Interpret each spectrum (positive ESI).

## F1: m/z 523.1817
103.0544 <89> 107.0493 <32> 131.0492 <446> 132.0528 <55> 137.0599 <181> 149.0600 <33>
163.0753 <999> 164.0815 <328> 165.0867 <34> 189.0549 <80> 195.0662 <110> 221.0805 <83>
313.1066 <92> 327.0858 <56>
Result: Not annotated. tR 3.9 min.

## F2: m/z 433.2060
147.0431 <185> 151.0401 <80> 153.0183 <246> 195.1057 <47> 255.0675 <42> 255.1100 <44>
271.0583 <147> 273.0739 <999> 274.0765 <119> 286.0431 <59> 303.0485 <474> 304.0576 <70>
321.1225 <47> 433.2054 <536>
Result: Unknown. tR 4.0 min.

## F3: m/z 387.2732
178.1203 <203>[C9H17NNaO+] 179.1236 <25> 205.1312 <999>[C10H18N2NaO+] 206.1347 <101> 223.1405 <20>
Result: The ion is C20H36N4NaO2+. tR 4.1 min.

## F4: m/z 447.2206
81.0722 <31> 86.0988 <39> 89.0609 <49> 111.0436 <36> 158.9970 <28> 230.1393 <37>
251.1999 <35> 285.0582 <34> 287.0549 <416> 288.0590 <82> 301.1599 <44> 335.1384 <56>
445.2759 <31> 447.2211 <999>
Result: Not annotated. tR 4.3 min.

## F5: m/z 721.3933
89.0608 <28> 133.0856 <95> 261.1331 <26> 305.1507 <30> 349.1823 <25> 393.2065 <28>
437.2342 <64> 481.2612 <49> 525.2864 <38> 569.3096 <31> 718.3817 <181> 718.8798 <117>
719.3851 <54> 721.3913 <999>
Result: No confident match or formula. tR 4.5 min.

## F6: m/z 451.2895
97.1018 <311>[C7H13+] 111.1159 <207>[C8H15+] 123.1178 <220>[C9H15+] 133.1015 <199>[C10H13+] 135.1175 <311>[C10H15+] 147.1161 <294>[C11H15+]
153.1278 <212>[C10H17O+] 161.1330 <249>[C12H17+] 217.1958 <897>[C16H25+] 235.2049 <892>[C16H27O+] 253.2160 <999>[C16H29O2+] 271.2272 <341>[C16H31O3+]
287.0550 <795> 288.0560 <225>
Result: C22H43O9+; most likely C22H42O9 as [M+H]+. No structure assigned. tR 4.8 min.

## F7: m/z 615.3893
121.1013 <114>[C9H13+] 133.1009 <148>[C10H13+] 135.1163 <109>[C10H15+] 173.1327 <104>[C13H17+] 175.1482 <193>[C13H19+] 177.1645 <147>[C13H21+]
187.1486 <141>[C14H19+] 189.1632 <110>[C14H21+] 201.1643 <276>[C15H21+] 213.1633 <186>[C16H21+] 215.1797 <263>[C16H23+] 407.3308 <999>[C29H43O+]
408.3335 <334> 435.3261 <95>[C30H43O2+]
Result: The ion is C36H55O8+. Likely class: Prenol lipids. tR 5.0 min.

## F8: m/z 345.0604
137.0220 <42> 149.0095 <23> 256.0382 <62> 257.0408 <25> 272.0300 <26> 273.0397 <81>[C14H9O6+ (C3H4O2 lost)]
274.0466 <26> 301.0360 <59> 302.0434 <81> 303.0465 <24> 329.0285 <65>[C16H9O8+ (CH4 lost)] 330.0370 <999>[C16H10O8+•]
331.0399 <137> 345.0594 <579>[precursor]
Result: C17H13O8+; most likely C17H12O8 as [M+H]+. No structure assigned. tR 5.3 min.
Possible structures for C17H12O8 [M+H]+ (probability): 5,3',4'-Trihydroxy-3-methoxy-6,7-methylenedioxyflavone, COc1c(-c2ccc(O)c(O)c2)oc2cc3c(c(O)c2c1=O)OCO3 48% | Wharangin, COc1c(-c2ccc(O)c(O)c2)oc2c3c(cc(O)c2c1=O)OCO3 6% | other 46%

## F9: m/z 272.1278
115.0545 <336>[C9H7+] 116.0578 <27> 135.0439 <559>[C8H7O2+] 136.0475 <44> 137.0832 <45> 143.0488 <390>[C10H7O+]
144.0521 <29> 159.0437 <81>[C10H7O2+] 171.0436 <272>[C11H7O2+] 172.0471 <35> 173.0595 <128>[C11H9O2+ (piece *C=CC=Cc1ccc2c(c1)OCO2)] 201.0544 <999>[C12H9O3+ (piece *C(=O)C=CC=Cc1ccc2c(c1)OCO2)]
202.0583 <118> 272.1275 <129>[precursor]
Result: Piperyline, C16H17NO3, [M+H]+, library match (level 2). SMILES O=C(C=CC=Cc1ccc2c(c1)OCO2)N1CCCC1. (Organoheterocyclic compounds > Benzodioxoles). tR 5.6 min.

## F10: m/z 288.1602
135.0437 <999>[C8H7O2+ methylenedioxybenzyl or methoxybenzoyl] 136.0479 <63> 138.0913 <263>[C8H12NO+ (piece *C=CC(=O)N1CCCCC1)] 139.0936 <34> 140.1067 <22>[C8H14NO+ (piece *C=CC(=O)N1CCCCC1)] 152.1093 <22>
153.1156 <43> 161.0585 <32> 288.1600 <429>[precursor]
Result: Putatively Piperanine (C17H21NO3, [M+H]+): c1(CCC=CC(=O)N2CCCCC2)ccc2c(c1)OCO2. Class: Organoheterocyclic compounds > Benzodioxoles. tR 5.9 min.

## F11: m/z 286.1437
112.0757 <25>[C6H10NO+ (piece *C(=O)N1CCCCC1)] 115.0547 <174>[C9H7+] 135.0442 <410>[C8H7O2+] 136.0474 <27> 138.0914 <30> 143.0492 <220>[C10H7O+]
151.0994 <38> 159.0445 <51>[C10H7O2+] 171.0441 <192>[C11H7O2+] 173.0594 <84>[C11H9O2+ (piece *C=CC=Cc1ccc2c(c1)OCO2)] 201.0546 <999>[C12H9O3+ (piece *C(=O)C=CC=Cc1ccc2c(c1)OCO2)] 202.0585 <116>
286.1441 <192>[precursor]
Result: [M+H]+ of Piperine (C17H19NO3); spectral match. O=C(C=CC=Cc1ccc2c(c1)OCO2)N1CCCCC1. tR 6.0 min.

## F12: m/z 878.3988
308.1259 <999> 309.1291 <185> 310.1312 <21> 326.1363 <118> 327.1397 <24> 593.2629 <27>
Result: Not annotated. tR 6.0 min.

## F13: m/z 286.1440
112.0760 <27>[C6H10NO+ (piece *C(=O)N1CCCCC1)] 115.0544 <242>[C9H7+] 135.0440 <352>[C8H7O2+] 136.0476 <27> 143.0492 <279>[C10H7O+] 144.0524 <28>
151.0993 <49> 159.0442 <66>[C10H7O2+] 171.0441 <238>[C11H7O2+] 172.0476 <27> 173.0596 <91>[C11H9O2+ (piece *C=CC=Cc1ccc2c(c1)OCO2)] 201.0546 <999>[C12H9O3+ (piece *C(=O)C=CC=Cc1ccc2c(c1)OCO2)]
202.0582 <101> 286.1438 <124>[precursor]
Result: Neutral formula C17H19NO3 ([M+H]+); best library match Piperine, SMILES O=C(C=CC=Cc1ccc2c(c1)OCO2)N1CCCCC1. tR 6.1 min.

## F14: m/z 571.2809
135.0442 <23> 201.0546 <236>[C12H9O3+] 202.0582 <31> 286.1437 <999>[C17H20NO3+] 287.1470 <200>
Result: The ion is C34H39N2O6+. Likely class: Benzodioxoles. tR 6.1 min.

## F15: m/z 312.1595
103.0547 <61>[C8H7+] 112.0758 <70>[C6H10NO+] 131.0494 <218>[C9H7O+] 138.0919 <56>[C8H12NO+] 141.0700 <872>[C11H9+] 142.0731 <84>
161.0594 <53>[C10H9O2+] 169.0649 <999>[C12H9O+] 170.0680 <119> 197.0597 <279>[C13H9O2+] 198.0633 <35> 199.0753 <207>[C13H11O2+]
227.0700 <414>[C14H11O3+ (C5H11N lost)] 228.0732 <46>
Result: The ion is C19H22NO3+. tR 6.5 min.

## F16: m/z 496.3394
86.0974 <32> 104.1072 <209>[C5H14NO+] 125.0003 <66>[C2H6O4P+] 184.0733 <999>[C5H15NO4P+] 185.0771 <72> 258.1101 <37>
313.2731 <51>[C19H37O3+] 478.3313 <45>[C24H49NO6P+ (H2O lost)] 496.3403 <206>[precursor]
Result: Fragments are those of a lysophosphatidylcholine. Mass fits LPC 16:0, C24H50NO7P, as [M+H]+. The spectrum gives chain length, not branching or attachment site. tR 7.0 min.

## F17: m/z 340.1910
103.0547 <332>[C8H7+] 112.0761 <604>[C6H10NO+] 131.0498 <999>[C9H7O+] 132.0529 <187> 138.0906 <279>[C8H12NO+] 161.0605 <182>[C10H9O2+]
162.0647 <55> 164.1069 <286>[C10H14NO+] 178.1187 <68> 179.1311 <503>[C11H17NO+•] 227.1041 <63> 340.1899 <296>[precursor]
Result: The ion is C21H26NO3+. Likely class: Benzodioxoles. tR 7.1 min.

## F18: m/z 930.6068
188.0937 <80> 203.1770 <35> 220.0375 <53>[C7H11NO5P+] 286.0701 <44> 304.0831 <69>[C15H14NO6+] 341.3058 <160>[C21H41O3+]
342.3085 <44> 597.4130 <43>[C30H62O9P+] 627.5358 <999>[C41H71O4+] 628.5359 <479> 629.5430 <126> 846.5685 <90>[C48H81NO9P+ (CH8O4 lost)]
848.5861 <28> 930.6066 <40>[precursor]
Result: The ion is C49H89NO13P+. Likely class: Glycerophospholipids. tR 9.2 min.

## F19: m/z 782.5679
146.9808 <100> 184.0733 <999> 185.0755 <40> 577.5174 <44> 599.4987 <93> 600.5044 <48>
723.4922 <106>[C39H73NaO8P+ (C3H9N lost)] 724.4974 <50> 780.5549 <31> 782.5673 <166>[precursor]
Result: The ion is C42H82NNaO8P+. Likely class: Glycerophospholipids. tR 9.3 min.

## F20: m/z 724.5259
109.1018 <68>[C8H13+] 121.1036 <66> 148.9939 <100> 203.1774 <81> 266.2854 <144>[C18H36N+] 279.2685 <203>[C19H35O+]
361.2734 <999>[C23H37O3+] 362.2787 <301> 363.2768 <71> 364.2604 <256>[C18H39NO4P+] 542.4856 <64> 583.5118 <134>
584.5120 <68> 601.5241 <157>
Result: The ion is C41H75NO7P+. Likely class: Glycerophospholipids. tR 9.6 min.

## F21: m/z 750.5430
121.1012 <83>[C9H13+] 147.1170 <90>[C11H15+] 184.0737 <528>[C5H15NO4P+] 279.2708 <114> 292.2950 <81> 330.2737 <103>
361.2744 <919>[C23H37O3+] 362.2775 <248> 364.2667 <114> 387.2891 <999>[C25H39O3+] 388.2925 <255> 390.2762 <221>[C20H41NO4P+]
609.5230 <207> 610.5332 <97>[C37H73NO3P+]
Result: The ion is C43H77NO7P+. Likely class: Glycerophospholipids. tR 9.8 min.

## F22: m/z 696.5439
245.2282 <50> 250.2534 <122>[C17H32N+] 262.2530 <999>[C18H32N+] 263.2553 <273> 272.2570 <51> 280.2641 <81>[C18H34NO+]
281.2651 <46> 505.4868 <39> 516.4767 <214>[C34H62NO2+] 517.4788 <69> 518.4897 <121> 534.4825 <49>
599.5031 <58>[C39H67O4+ (CH7NO4 lost)] 696.5391 <69>[precursor]
Result: C40H74NO8+; most likely C40H73NO8 as [M+H]+. No structure assigned. Likely class: Sphingolipids. tR 9.9 min.

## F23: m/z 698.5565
184.0748 <131> 250.2534 <49>[C17H32N+] 256.2660 <47> 262.2540 <999>[C18H32N+] 263.2558 <245> 280.2640 <154>[C18H34NO+]
337.2773 <101>[C24H35N+•] 500.4814 <73>[C34H62NO+] 518.4901 <201> 519.4884 <80> 575.5041 <118>[C37H67O4+] 599.4982 <83>
603.5275 <43> 680.5493 <74>[C40H74NO7+ (H2O lost)]
Result: C40H76NO8+; most likely C40H75NO8 as [M+H]+. No structure assigned. Likely class: Sphingolipids. tR 10.1 min.

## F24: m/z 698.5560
250.2520 <67> 256.2617 <30> 262.2525 <999>[C18H32N+] 263.2560 <217> 280.2639 <141>[C18H34NO+] 281.2656 <38>
337.2780 <23> 488.4848 <29> 500.4840 <69>[C34H62NO+] 501.4884 <24> 518.4938 <173>[C34H64NO2+] 519.4972 <67>
680.5460 <71>[C40H74NO7+ (H2O lost)] 681.5494 <44>
Result: C40H76NO8+; most likely C40H75NO8 as [M+H]+. No structure assigned. Likely class: Sphingolipids. tR 10.2 min.

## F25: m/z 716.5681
252.2687 <218>[C17H34N+] 253.2714 <40> 264.2686 <999>[C18H34N+] 265.2725 <182> 272.2569 <37> 282.2802 <145>[C18H36NO+]
506.4927 <73>[C33H64NO2+] 507.4985 <32> 518.4947 <223>[C34H64NO2+] 519.4972 <88> 520.5067 <58> 536.5029 <143>[C34H66NO3+]
537.5090 <56> 698.5625 <46>
Result: C40H78NO9+; most likely C40H77NO9 as [M+H]+. No structure assigned. tR 10.3 min.

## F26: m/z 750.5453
119.0846 <54> 133.1003 <70>[C10H13+] 148.9966 <86> 184.0748 <134> 266.2838 <64>[C18H36N+] 279.2653 <101>
361.2709 <99> 364.2612 <166>[C18H39NO4P+] 387.2886 <999>[C25H39O3+] 388.2905 <350> 577.5182 <57>[C37H69O4+] 609.5294 <103>
610.5350 <55>[C37H73NO3P+] 611.5404 <176>[C41H71O3+]
Result: The ion is C43H77NO7P+. Likely class: Glycerophospholipids. tR 10.3 min.

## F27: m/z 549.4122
99.0803 <46>[C6H11O+] 137.1333 <43>[C10H17+] 271.1936 <47> 293.1732 <62>[C15H26NaO4+] 299.2228 <117>[C17H31O4+] 327.2513 <53>[C17H36NaO4+]
355.2853 <64>[C21H39O4+] 383.3150 <77> 405.2989 <43>[C23H42NaO4+] 411.3461 <208> 412.3525 <81> 433.3311 <99>
434.3331 <42> 549.4122 <999>[precursor]
Result: Ion formula probably C31H58NaO6+. tR 11.2 min.

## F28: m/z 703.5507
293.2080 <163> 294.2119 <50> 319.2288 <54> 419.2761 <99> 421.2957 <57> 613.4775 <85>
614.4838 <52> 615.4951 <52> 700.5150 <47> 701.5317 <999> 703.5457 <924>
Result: Unassigned. tR 11.7 min.

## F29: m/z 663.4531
383.1375 <39> 439.2037 <344>[C26H32O4P+] 440.2103 <57> 495.2665 <999>[C30H40O4P+] 496.2694 <334> 497.2722 <42>
551.3290 <728>[C34H48O4P+] 552.3302 <343> 553.3329 <44> 607.3878 <445> 608.3917 <172> 609.3903 <40>
663.4556 <134>[precursor]
Result: Tris(2,4-di-tert-butylphenyl)phosphate, C42H63O4P, [M+H]+, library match (level 2). SMILES CC(C)(C)c1ccc(OP(=O)(Oc2ccc(C(C)(C)C)cc2C(C)(C)C)Oc2ccc(C(C)(C)C)cc2C(C)(C)C)c(C(C)(C)C)c1. Compound class: Organic acids and derivatives > Organic phosphoric acids and derivatives. tR 11.8 min.

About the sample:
Source given for the study: food metagenome
Acquired on: maXis
Preparation in this study: Ethanol extraction of food samples; C18 reversed-phase UHPLC, Bruker maXis Impact QTOF, positive-mode data-dependent LC-MS/MS.
Sample: material: Pomegranate_raw; food description: pomegranite; method: C18 RP-UHPLC, positive mode LC-MS/MS, Bruker maXis Impact; extract: ethanol
Title: GFOP - Food - Plate22 grain complex
